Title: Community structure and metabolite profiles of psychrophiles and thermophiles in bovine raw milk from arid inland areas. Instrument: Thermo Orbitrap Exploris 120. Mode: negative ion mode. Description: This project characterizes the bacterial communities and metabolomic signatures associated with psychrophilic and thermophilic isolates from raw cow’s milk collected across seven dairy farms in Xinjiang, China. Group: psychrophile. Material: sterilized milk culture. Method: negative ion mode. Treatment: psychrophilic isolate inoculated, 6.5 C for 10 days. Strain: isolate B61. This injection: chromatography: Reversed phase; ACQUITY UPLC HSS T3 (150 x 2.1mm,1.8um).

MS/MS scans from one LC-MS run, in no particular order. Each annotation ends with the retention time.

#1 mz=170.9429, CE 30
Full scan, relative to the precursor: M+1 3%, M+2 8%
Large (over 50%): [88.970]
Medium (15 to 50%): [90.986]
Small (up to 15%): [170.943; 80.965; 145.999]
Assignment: Ion C2H3O5S2-, likely [M-H]- of C2H4O5S2; structure open. Estimated probability 0.99. Retention time: 40 s.
Peaks: 80.965 HO3S- (C2H2O2S lost) | 88.970 C2HO2S- (H2O3S lost) | 90.986 C2H3O2S- (SO3 lost) | 170.943 C2H3O5S2- precursor
Chance of each structure for C2H4O5S2 [M-H]-: 14% 2-sulfosulfanylacetic acid, O=C(O)CSS(=O)(=O)O | 13% O=C(S)C(O)S(=O)(=O)O (in silico) | 7% 2-sulfanyl-2-sulfoacetic acid, O=C(O)C(S)S(=O)(=O)O | 66% other

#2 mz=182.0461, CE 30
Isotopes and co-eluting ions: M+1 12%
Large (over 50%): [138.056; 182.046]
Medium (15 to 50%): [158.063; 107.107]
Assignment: Ion C8H8NO4-, likely [M-H]- of C8H9NO4; structure open. Estimated probability 0.92. Retention time: 165 s.
Peaks: 138.056 C7H8NO2- (CO2 lost) | 182.046 C8H8NO4- precursor
Chance of each structure for C8H9NO4 [M-H]-: 30% Dihydroxyphenylglycine, NC(C(=O)O)c1cc(O)cc(O)c1 | 70% other

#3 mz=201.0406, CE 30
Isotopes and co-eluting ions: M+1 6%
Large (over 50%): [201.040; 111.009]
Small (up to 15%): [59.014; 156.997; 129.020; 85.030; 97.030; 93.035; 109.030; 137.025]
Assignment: Composition C8H9O6-; not identified further. Estimated probability 1.00. Retention time: 41 s.
Peaks: 59.014 C2H3O2- (C6H6O4 lost) | 85.030 C4H5O2- (C4H4O4 lost) | 93.035 C6H5O- (C2H4O5 lost) | 97.030 C5H5O2- (C3H4O4 lost) | 109.030 C6H5O2- (C2H4O4 lost) | 111.009 C5H3O3- (C3H6O3 lost) | 129.020 C5H5O4- (C3H4O2 lost) | 137.025 C7H5O3- (CH2O2 + H2O lost) | 201.040 C8H9O6- precursor

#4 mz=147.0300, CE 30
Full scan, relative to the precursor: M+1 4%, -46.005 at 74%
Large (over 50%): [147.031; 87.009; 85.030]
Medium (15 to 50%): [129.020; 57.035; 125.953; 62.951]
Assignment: Composition C5H7O5-; not identified further. Estimated probability 1.00. Retention time: 42 s.
Peaks: 57.035 C3H5O- (C2H2O4 lost) | 85.030 C4H5O2- (CH2O3 lost) | 87.009 C3H3O3- (C2H4O2 lost) | 129.020 C5H5O4- (H2O lost) | 147.031 C5H7O5- precursor

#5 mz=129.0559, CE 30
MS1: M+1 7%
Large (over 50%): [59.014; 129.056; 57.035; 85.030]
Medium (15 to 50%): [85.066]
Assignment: Composition C6H9O3-; not identified further. Estimated probability 1.00. Retention time: 11 s.
Peaks: 57.035 C3H5O- (C3H4O2 lost) | 59.014 C2H3O2- (C4H6O lost) | 85.030 C4H5O2- (C2H4O lost) | 85.066 C5H9O- (CO2 lost) | 129.056 C6H9O3- precursor

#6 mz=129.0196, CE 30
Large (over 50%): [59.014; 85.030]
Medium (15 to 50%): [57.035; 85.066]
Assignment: Ion C5H5O4-, likely [M-H]- of C5H6O4; structure open. Estimated probability 0.98. Retention time: 38 s.
Peaks: 57.035 C3H5O- (C2O3 lost) | 59.014 C2H3O2- (C3H2O2 lost) | 85.030 C4H5O2- (CO2 lost)
Chance of each structure for C5H6O4 [M-H]-: 19% Itaconic acid, C=C(CC(=O)O)C(=O)O | 9% Acetylpyruvic acid, CC(=O)CC(=O)C(=O)O | 4% 3-hydroxy-3-methyloxolane-2,5-dione, CC1(O)CC(=O)OC1=O | 4% O=C1CCC(C(=O)O)O1 | 64% other

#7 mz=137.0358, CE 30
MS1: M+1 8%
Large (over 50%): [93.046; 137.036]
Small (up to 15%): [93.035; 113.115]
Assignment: Ion C6H5N2O2-, likely [M-H]- of C6H6N2O2; structure open. Estimated probability 0.99. Retention time: 67 s.
Peaks: 93.046 C5H5N2- (CO2 lost) | 137.036 C6H5N2O2- precursor
Chance of each structure for C6H6N2O2 [M-H]-: 28% 6-aminonicotinic acid, Nc1ccc(C(=O)O)cn1 | 5% 2-aminonicotinic acid, Nc1ncccc1C(=O)O | 4% Urocanic acid, O=C(O)C=Cc1cnc[nH]1 | 63% other

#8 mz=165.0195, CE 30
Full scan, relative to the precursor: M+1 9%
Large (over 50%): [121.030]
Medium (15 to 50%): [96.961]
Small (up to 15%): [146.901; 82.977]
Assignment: Ion C8H5O4-, likely [M-H]- of C8H6O4; structure open. Estimated probability 0.99. Retention time: 39 s.
Peaks: 121.030 C7H5O2- (CO2 lost)
Chance of each structure for C8H6O4 [M-H]-: 36% Terephthalic acid, O=C(O)c1ccc(C(=O)O)cc1 | 64% other

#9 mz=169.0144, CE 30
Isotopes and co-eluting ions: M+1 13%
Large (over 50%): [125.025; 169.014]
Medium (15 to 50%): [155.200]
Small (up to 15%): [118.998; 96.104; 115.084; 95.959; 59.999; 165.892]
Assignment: Ion C7H5O5-, likely [M-H]- of C7H6O5; structure open. Estimated probability 0.97. Retention time: 20 s.
Peaks: 125.025 C6H5O3- (CO2 lost) | 169.014 C7H5O5- precursor
Chance of each structure for C7H6O5 [M-H]-: 30% Phloroglucinol carboxylic acid, O=C(O)c1c(O)cc(O)cc1O | 9% Gallic acid, O=C(O)c1cc(O)c(O)c(O)c1 | 4% 2-hydroperoxy-6-hydroxybenzoic acid, O=C(O)c1c(O)cccc1OO | 57% other

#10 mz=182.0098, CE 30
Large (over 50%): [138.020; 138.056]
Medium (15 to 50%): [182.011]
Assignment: Ion C7H4NO5-, likely [M-H]- of C7H5NO5; structure open. Estimated probability 0.96. Retention time: 233 s.
Peaks: 138.020 C6H4NO3- (CO2 lost) | 182.011 C7H4NO5- precursor
Chance of each structure for C7H5NO5 [M-H]-: 16% 4-hydroxy-3-nitrobenzoic acid, O=C(O)c1ccc(O)c([N+](=O)[O-])c1 | 7% 5-Nitrosalicylic acid, O=C(O)c1cc([N+](=O)[O-])ccc1O | 77% other

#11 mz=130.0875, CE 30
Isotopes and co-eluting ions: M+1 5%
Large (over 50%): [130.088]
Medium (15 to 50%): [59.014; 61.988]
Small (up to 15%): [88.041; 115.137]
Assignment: Composition C6H12NO2-; not identified further. Estimated probability 0.98. Retention time: 77 s.
Peaks: 59.014 C2H3O2- (C4H9N lost) | 88.041 C3H6NO2- (C3H6 lost) | 130.088 C6H12NO2- precursor

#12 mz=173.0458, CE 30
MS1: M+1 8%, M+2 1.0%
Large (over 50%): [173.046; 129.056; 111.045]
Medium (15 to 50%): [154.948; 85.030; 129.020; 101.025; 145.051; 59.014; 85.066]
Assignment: Ion C7H9O5-, likely [M-H]- of C7H10O5; structure open. Estimated probability 0.99. Retention time: 106 s.
Peaks: 59.014 C2H3O2- (C5H6O3 lost) | 85.030 C4H5O2- (C3H4O3 lost) | 85.066 C5H9O- (C2O4 lost) | 101.025 C4H5O3- (C3H4O2 lost) | 111.045 C6H7O2- (CH2O3 lost) | 129.020 C5H5O4- (C2H4O lost) | 129.056 C6H9O3- (CO2 lost) | 145.051 C6H9O4- (CO lost) | 173.046 C7H9O5- precursor
Chance of each structure for C7H10O5 [M-H]-: 30% 2-Oxoheptanedioic acid, O=C(O)CCCCC(=O)C(=O)O | 5% C=C(C(=O)O)C(O)CCC(=O)O (in silico) | 4% 2-(2-oxoethyl)pentanedioic acid, O=CCC(CCC(=O)O)C(=O)O | 3% O=C(O)CCC1OC(=O)CC1O (in silico) | 58% other

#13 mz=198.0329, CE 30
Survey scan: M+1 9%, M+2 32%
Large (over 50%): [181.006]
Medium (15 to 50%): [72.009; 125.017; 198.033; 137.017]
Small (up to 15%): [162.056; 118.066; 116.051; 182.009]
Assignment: Composition C9H9ClNO2-; not identified further. Estimated probability 1.00. Retention time: 107 s.
Peaks: 72.009 C2H2NO2- (C7H7Cl lost) | 116.051 C8H6N- (CH3ClO2 lost) | 118.066 C8H8N- (CHClO2 lost) | 125.017 C7H6Cl- (C2H3NO2 lost) | 137.017 C8H6Cl- (CH3NO2 lost) | 162.056 C9H8NO2- (HCl lost) | 181.006 C9H6ClO2- (NH3 lost) | 198.033 C9H9ClNO2- precursor

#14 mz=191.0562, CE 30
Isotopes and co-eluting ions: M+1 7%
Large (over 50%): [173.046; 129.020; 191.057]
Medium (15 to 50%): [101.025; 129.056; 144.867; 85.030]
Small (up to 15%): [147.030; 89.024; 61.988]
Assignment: Composition C7H11O6-; not identified further. Estimated probability 1.00. Retention time: 48 s.
Peaks: 85.030 C4H5O2- (C3H6O4 lost) | 89.024 C3H5O3- (C4H6O3 lost) | 101.025 C4H5O3- (C3H6O3 lost) | 129.020 C5H5O4- (C2H6O2 lost) | 129.056 C6H9O3- (CH2O3 lost) | 147.030 C5H7O5- (C2H4O lost) | 173.046 C7H9O5- (H2O lost) | 191.057 C7H11O6- precursor

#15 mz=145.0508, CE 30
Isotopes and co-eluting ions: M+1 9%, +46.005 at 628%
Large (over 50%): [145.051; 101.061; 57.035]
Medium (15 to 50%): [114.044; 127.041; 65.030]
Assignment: Composition C6H9O4-; not identified further. Estimated probability 0.99. Retention time: 12 s.
Peaks: 57.035 C3H5O- (C3H4O3 lost) | 101.061 C5H9O2- (CO2 lost) | 127.041 C6H7O3- (H2O lost) | 145.051 C6H9O4- precursor

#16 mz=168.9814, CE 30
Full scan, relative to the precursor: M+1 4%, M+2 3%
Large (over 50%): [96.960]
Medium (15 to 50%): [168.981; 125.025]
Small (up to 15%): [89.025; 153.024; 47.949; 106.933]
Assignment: Ion C3H5O6S-, likely [M-H]- of C3H6O6S; structure open. Likely class: Organic sulfuric acids and derivatives. Estimated probability 0.98. Retention time: 40 s.
Peaks: 89.025 C3H5O3- (SO3 lost) | 96.960 HO4S- (C3H4O2 lost) | 168.981 C3H5O6S- precursor
Chance of each structure for C3H6O6S [M-H]-: 34% 2-O-sulfolactic acid, CC(OS(=O)(=O)O)C(=O)O | 4% Glycerone sulfate, O=C(CO)COS(=O)(=O)O | 4% (1-hydroxy-3-oxopropan-2-yl) hydrogen sulfate, O=CC(CO)OS(=O)(=O)O | 58% other

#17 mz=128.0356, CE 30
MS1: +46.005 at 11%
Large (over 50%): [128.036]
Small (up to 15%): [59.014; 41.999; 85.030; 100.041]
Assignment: Composition C5H6NO3-; not identified further. Estimated probability 1.00. Retention time: 206 s.
Peaks: 41.999 CNO- (C4H6O2 lost) | 59.014 C2H3O2- (C3H3NO lost) | 85.030 C4H5O2- (HNCO lost) | 100.041 C4H6NO2- (CO lost) | 128.036 C5H6NO3- precursor

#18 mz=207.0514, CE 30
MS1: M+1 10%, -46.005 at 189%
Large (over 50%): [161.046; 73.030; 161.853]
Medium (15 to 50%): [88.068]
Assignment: Composition C7H11O7-; not identified further. Estimated probability 1.00. Retention time: 119 s.
Peaks: 73.030 C3H5O2- (C4H6O5 lost) | 161.046 C6H9O5- (CH2O2 lost)

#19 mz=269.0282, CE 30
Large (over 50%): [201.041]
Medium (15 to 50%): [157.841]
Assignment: Composition C9H10NaO8-; not identified further. Another ion of the same compound would help confirm this. Estimated probability 0.94. Retention time: 285 s.
Peaks: 201.041 C8H9O6- (CHNaO2 lost)

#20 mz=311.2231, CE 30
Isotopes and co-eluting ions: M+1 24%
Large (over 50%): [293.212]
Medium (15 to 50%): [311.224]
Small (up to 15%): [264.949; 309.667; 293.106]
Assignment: Ion C18H31O4-, likely [M-H]- of C18H32O4; structure open. Estimated probability 0.93. Retention time: 282 s.
Peaks: 293.212 C18H29O3- (H2O lost) | 311.224 C18H31O4- precursor

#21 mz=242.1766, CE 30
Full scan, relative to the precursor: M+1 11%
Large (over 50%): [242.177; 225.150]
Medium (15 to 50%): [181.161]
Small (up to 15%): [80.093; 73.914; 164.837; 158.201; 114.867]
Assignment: Composition C13H24NO3-; not identified further. Estimated probability 0.92. Retention time: 253 s.
Peaks: 181.161 C12H21O- (CH3NO2 lost) | 225.150 C13H21O3- (NH3 lost) | 242.177 C13H24NO3- precursor
Chance of each structure for C13H25NO3 [M-H]-: 9% 2-amino-8-oxotridecanoic acid, CCCCCC(=O)CCCCCC(N)C(=O)O | 3% 2-amino-4-oxotridecanoic acid, CCCCCCCCCC(=O)CC(N)C(=O)O | 3% Val-C8:0, CCCCCCCC(=O)NC(C(=O)O)C(C)C | 85% other
